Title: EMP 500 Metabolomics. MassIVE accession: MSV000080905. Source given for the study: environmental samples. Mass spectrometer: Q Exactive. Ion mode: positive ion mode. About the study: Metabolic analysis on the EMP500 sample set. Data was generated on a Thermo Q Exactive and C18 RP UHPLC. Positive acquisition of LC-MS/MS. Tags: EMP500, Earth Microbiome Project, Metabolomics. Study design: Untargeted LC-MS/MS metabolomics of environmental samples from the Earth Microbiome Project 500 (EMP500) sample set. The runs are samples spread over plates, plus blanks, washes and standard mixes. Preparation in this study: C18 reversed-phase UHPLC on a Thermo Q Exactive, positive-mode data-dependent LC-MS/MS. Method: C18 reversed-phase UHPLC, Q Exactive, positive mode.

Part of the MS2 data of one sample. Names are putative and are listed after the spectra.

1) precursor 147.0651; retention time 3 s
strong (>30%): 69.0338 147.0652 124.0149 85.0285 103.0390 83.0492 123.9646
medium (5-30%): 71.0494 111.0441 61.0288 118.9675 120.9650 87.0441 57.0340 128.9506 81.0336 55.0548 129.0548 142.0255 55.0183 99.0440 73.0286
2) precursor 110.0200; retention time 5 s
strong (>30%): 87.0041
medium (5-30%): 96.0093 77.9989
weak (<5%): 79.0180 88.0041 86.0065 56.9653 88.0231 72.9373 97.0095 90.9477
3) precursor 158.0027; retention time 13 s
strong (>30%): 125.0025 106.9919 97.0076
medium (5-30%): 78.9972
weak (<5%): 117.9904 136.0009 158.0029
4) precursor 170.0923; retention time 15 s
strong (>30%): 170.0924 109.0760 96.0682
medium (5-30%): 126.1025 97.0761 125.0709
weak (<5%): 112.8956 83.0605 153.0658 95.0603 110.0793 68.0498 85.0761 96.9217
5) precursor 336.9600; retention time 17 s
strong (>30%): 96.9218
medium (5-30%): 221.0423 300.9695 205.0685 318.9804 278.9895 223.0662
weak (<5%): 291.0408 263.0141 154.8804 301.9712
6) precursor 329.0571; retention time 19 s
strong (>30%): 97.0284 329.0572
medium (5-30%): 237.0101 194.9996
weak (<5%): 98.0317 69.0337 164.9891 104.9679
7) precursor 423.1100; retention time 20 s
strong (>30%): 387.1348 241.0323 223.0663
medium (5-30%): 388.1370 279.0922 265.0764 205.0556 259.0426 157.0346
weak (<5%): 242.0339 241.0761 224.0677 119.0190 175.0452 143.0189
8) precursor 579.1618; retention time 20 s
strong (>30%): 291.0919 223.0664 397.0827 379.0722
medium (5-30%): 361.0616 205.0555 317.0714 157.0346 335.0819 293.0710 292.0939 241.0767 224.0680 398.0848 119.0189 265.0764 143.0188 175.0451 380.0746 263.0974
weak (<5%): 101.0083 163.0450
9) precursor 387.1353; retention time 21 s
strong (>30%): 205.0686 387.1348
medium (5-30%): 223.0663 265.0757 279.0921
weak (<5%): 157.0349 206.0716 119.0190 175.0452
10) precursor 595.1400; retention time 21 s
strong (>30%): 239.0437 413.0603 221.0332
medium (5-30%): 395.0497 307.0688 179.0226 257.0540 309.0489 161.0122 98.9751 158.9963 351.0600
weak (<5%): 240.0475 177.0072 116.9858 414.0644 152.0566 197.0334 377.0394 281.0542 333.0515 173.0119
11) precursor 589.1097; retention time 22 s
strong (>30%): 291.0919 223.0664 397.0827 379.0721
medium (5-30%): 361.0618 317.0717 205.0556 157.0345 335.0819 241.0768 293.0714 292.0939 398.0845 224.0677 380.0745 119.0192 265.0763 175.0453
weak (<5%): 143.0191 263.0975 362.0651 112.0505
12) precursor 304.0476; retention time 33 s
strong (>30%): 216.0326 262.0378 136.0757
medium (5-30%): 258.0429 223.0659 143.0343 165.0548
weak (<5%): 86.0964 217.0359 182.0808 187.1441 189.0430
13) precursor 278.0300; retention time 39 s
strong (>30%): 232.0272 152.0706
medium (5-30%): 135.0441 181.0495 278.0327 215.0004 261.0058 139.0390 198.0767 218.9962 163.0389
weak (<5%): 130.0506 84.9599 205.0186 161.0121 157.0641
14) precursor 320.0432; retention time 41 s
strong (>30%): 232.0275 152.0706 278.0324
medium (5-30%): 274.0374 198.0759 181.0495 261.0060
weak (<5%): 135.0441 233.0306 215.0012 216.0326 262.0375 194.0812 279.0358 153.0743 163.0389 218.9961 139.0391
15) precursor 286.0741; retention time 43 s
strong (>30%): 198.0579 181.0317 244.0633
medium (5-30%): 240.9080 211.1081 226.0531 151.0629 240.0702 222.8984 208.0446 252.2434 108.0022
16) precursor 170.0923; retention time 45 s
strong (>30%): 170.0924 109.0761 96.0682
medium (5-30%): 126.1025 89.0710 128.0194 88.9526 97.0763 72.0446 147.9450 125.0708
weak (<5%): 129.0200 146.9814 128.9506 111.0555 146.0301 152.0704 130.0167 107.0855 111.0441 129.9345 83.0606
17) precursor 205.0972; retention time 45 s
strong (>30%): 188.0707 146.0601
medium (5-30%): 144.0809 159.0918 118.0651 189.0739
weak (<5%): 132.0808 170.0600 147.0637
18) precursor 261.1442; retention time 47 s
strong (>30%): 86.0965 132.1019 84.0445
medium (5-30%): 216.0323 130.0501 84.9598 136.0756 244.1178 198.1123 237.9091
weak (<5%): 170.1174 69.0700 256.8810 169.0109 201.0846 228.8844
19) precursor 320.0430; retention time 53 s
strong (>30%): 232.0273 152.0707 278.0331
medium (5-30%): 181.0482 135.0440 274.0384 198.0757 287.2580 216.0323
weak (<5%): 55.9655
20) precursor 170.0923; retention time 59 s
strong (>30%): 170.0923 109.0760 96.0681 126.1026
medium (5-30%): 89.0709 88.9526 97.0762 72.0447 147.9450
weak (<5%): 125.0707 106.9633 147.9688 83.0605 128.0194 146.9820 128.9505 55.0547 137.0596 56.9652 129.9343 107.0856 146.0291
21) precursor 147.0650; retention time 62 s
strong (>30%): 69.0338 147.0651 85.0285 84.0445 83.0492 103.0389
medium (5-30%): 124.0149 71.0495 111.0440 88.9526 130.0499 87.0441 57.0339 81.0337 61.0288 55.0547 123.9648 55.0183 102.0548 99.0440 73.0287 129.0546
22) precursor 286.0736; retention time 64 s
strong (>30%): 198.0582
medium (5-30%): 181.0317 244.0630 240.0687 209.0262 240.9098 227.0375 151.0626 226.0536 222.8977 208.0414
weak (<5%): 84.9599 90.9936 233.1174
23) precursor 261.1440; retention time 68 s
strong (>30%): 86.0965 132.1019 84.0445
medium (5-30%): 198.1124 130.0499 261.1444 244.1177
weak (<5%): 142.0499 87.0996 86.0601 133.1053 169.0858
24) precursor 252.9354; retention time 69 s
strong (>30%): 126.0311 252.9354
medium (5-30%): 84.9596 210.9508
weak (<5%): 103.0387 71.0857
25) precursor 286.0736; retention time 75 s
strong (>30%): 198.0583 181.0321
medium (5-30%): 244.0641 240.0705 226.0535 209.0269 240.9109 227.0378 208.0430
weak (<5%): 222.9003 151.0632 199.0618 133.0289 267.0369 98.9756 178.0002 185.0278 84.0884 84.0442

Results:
1 (147.0651): Composition C6H11O4+; not identified further.
Ranked candidates: Isosorbide, OC1COC2C(O)COC12 as [M+H]+: 21%; 1,5-anhydro-glucitol, OCC1OCC(O)C(O)C1O as [M+H-H2O]+: 8%; Arabino-2-deoxyhexose, OCC1OC(O)CC(O)C1O as [M+H-H2O]+: 7%; 2-[(1R)-1,2-dihydroxyethyl]oxolane-3,4-diol, OCC(O)C1OCC(O)C1O as [M+H-H2O]+: 5%; 5-[(1R)-1,2-dihydroxyethyl]oxolane-2,4-diol, OCC(O)C1OC(O)CC1O as [M+H-H2O]+: 3%; not listed: 56%
Fragment ions: 147.0652 = precursor; 129.0548 = C6H9O3+; 111.0441 = C6H7O2+; 103.0390 = C4H7O3+; 99.0440 = C5H7O2+; 87.0441 = C4H7O2+; 85.0285 = C4H5O2+; 83.0492 = C5H7O+; 81.0336 = C5H5O+; 73.0286 = C3H5O2+; 71.0494 = C4H7O+; 69.0338 = C4H5O+; 61.0288 = C2H5O2+; 57.0340 = C3H5O+; 55.0548 = C4H7+; 55.0183 = C3H3O+
2 (110.0200): No confident match or formula.
3 (158.0027): Unknown.
4 (170.0923): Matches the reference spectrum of 3-methylhistidine. Formula C7H11N3O2, ion [M+H]+, structure n1cc(CC(N)C(=O)O)n(C)c1. Ambiguous: 1-Methyl-L-histidine (Cn1cnc(CC(N)C(=O)O)c1) fits too. Belongs to Carboxylic acids and derivatives.
Fragment ions: 170.0924 = precursor; 153.0658 = C7H9N2O2+; 126.1025 = C6H12N3+; 125.0709 = C6H9N2O+; 109.0760 = C6H9N2+; 97.0761 = C5H9N2+; 95.0603 = C5H7N2+; 85.0761 = C4H9N2+; 83.0605 = C4H7N2+; 68.0498 = C4H6N+
5 (336.9600): Not annotated.
6 (329.0571): No annotation.
7 (423.1100): No annotation.
8 (579.1618): No annotation.
9 (387.1353): Unknown.
10 (595.1400): Not annotated.
11 (589.1097): No confident match or formula.
12 (304.0476): Ion C11H14NO7S+, likely [M+H]+ of C11H13NO7S; structure open. Likely class: Carboxylic acids and derivatives.
Ranked candidates for C11H13NO7S [M+H]+: 2-acetamido-3-(4-sulfooxyphenyl)propanoic acid, CC(=O)NC(Cc1ccc(OS(=O)(=O)O)cc1)C(=O)O (in silico): 22%; not listed: 78%
Fragment ions: 262.0378 = C9H12NO6S+; 258.0429 = C10H12NO5S+; 216.0326 = C8H10NO4S+; 182.0808 = C9H12NO3+; 165.0548 = C9H9O3+; 143.0343 = C6H7O4+; 136.0757 = C8H10NO+
13 (278.0300): Unknown.
14 (320.0432): Ion C11H14NO8S+, likely [M+H]+ of C11H13NO8S; structure open. Likely class: Carboxylic acids and derivatives.
Ranked candidates for C11H13NO8S [M+H]+: CC(=O)NC(Cc1ccc(O)c(OS(=O)(=O)O)c1)C(=O)O (in silico): 15%; CC(=O)NC(Cc1ccc(OS(=O)(=O)O)c(O)c1)C(=O)O (in silico): 6%; not listed: 79%
Fragment ions: 278.0324 = C9H12NO7S+; 274.0374 = C10H12NO6S+; 261.0060 = C9H9O7S+; 232.0275 = C8H10NO5S+; 215.0012 = C8H7O5S+; 198.0759 = C9H12NO4+; 181.0495 = C9H9O4+; 152.0706 = C8H10NO2+; 135.0441 = C8H7O2+
15 (286.0741): Ion C12H16NO5S+, likely [M+H]+ of C12H15NO5S; structure open. Likely class: Carboxylic acids and derivatives.
Fragment ions: 244.0633 = C10H14NO4S+; 226.0531 = C10H12NO3S+; 198.0579 = C9H12NO2S+; 181.0317 = C9H9O2S+; 151.0629 = C8H9NO2+•
16 (170.0923): Level 3: C7H11N3O2 | [M+H]+ | 3-methylhistidine or isomer | n1(C)cncc1CC(N)C(=O)O The isomer 1-Methyl-L-histidine (Cn1cnc(CC(N)C(=O)O)c1) fits about as well. Belongs to Organic acids and derivatives > Carboxylic acids and derivatives.
Fragment ions: 170.0924 = precursor; 126.1025 = C6H12N3+; 125.0708 = C6H9N2O+; 109.0761 = C6H9N2+; 97.0763 = C5H9N2+; 83.0606 = C4H7N2+
17 (205.0972): [M+H]+ of Tryptophan (C11H12N2O2); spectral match. C(c1c[nH]c2ccccc12)C(N)C(=O)O Ambiguous: O=C(O)CNCc1c[nH]c2ccccc12 fits too. Compound class: Organoheterocyclic compounds / Indoles and derivatives.
Fragment ions: 188.0707 = C11H10NO2+; 170.0600 = C11H8NO+; 159.0918 = C10H11N2+; 146.0601 = C9H8NO+; 144.0809 = C10H10N+; 132.0808 = C9H10N+; 118.0651 = C8H8N+
18 (261.1442): [M+H]+, C11H20N2O5, CC(C)CC(NC(=O)CCC(N)C(=O)O)C(=O)O, gamma-Glutamylleucine [level 2] A positional isomer or stereoisomer could give the same spectrum. Compound class: Organic acids and derivatives > Carboxylic acids and derivatives.
Fragment ions: 244.1178 = C11H18NO5+; 198.1123 = C10H16NO3+; 170.1174 = C9H16NO2+; 132.1019 = C6H14NO2+; 130.0501 = C5H8NO3+; 86.0965 = C5H12N+; 84.0445 = C4H6NO+
19 (320.0430): Ion C11H14NO8S+, likely [M+H]+ of C11H13NO8S; structure open. Likely class: Carboxylic acids and derivatives.
Ranked candidates for C11H13NO8S [M+H]+: CC(=O)NC(Cc1ccc(O)c(OS(=O)(=O)O)c1)C(=O)O (in silico): 15%; CC(=O)NC(Cc1ccc(OS(=O)(=O)O)c(O)c1)C(=O)O (in silico): 6%; not listed: 79%
Fragment ions: 278.0331 = C9H12NO7S+; 274.0384 = C10H12NO6S+; 232.0273 = C8H10NO5S+; 216.0323 = C8H10NO4S+; 198.0757 = C9H12NO4+; 152.0707 = C8H10NO2+; 135.0440 = C8H7O2+
20 (170.0923): [M+H]+ of C7H11N3O2. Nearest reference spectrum 3-methylhistidine, Cn1cncc1CC(N)C(=O)O; the fit is partial, so an isomer is as likely. The isomer 1-Methyl-L-histidine (Cn1cnc(CC(N)C(=O)O)c1) fits about as well. Belongs to Carboxylic acids and derivatives.
Fragment ions: 170.0923 = precursor; 126.1026 = C6H12N3+; 125.0707 = C6H9N2O+; 109.0760 = C6H9N2+; 97.0762 = C5H9N2+; 83.0605 = C4H7N2+
21 (147.0650): Composition C6H11O4+; not identified further. May be an in-source fragment.
Fragment ions: 147.0651 = precursor; 129.0546 = C6H9O3+; 111.0440 = C6H7O2+; 103.0389 = C4H7O3+; 99.0440 = C5H7O2+; 87.0441 = C4H7O2+; 85.0285 = C4H5O2+; 83.0492 = C5H7O+; 81.0337 = C5H5O+; 73.0287 = C3H5O2+; 71.0495 = C4H7O+; 69.0338 = C4H5O+; 61.0288 = C2H5O2+; 57.0339 = C3H5O+; 55.0547 = C4H7+; 55.0183 = C3H3O+
22 (286.0736): Ion C12H16NO5S+, likely [M+H]+ of C12H15NO5S; structure open. Likely class: Carboxylic acids and derivatives.
Fragment ions: 244.0630 = C10H14NO4S+; 240.0687 = C11H14NO3S+; 227.0375 = C10H11O4S+; 226.0536 = C10H12NO3S+; 209.0262 = C10H9O3S+; 198.0582 = C9H12NO2S+; 181.0317 = C9H9O2S+
23 (261.1440): gamma-Glutamylleucine, C11H20N2O5, [M+H]+, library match (level 2). SMILES CC(C)CC(NC(=O)CCC(N)C(=O)O)C(=O)O Stereochemistry is not determined. Belongs to Carboxylic acids and derivatives.
Fragment ions: 261.1444 = precursor; 244.1177 = C11H18NO5+; 198.1124 = C10H16NO3+; 169.0858 = C9H13O3+; 142.0499 = C6H8NO3+; 132.1019 = C6H14NO2+; 130.0499 = C5H8NO3+; 86.0965 = C5H12N+; 86.0601 = C4H8NO+; 84.0445 = C4H6NO+
24 (252.9354): Unassigned.
25 (286.0736): Ion C12H16NO5S+, likely [M+H]+ of C12H15NO5S; structure open. Likely class: Carboxylic acids and derivatives.
Fragment ions: 244.0641 = C10H14NO4S+; 227.0378 = C10H11O4S+; 226.0535 = C10H12NO3S+; 209.0269 = C10H9O3S+; 208.0430 = C10H10NO2S+; 198.0583 = C9H12NO2S+; 181.0321 = C9H9O2S+; 133.0289 = C8H5O2+
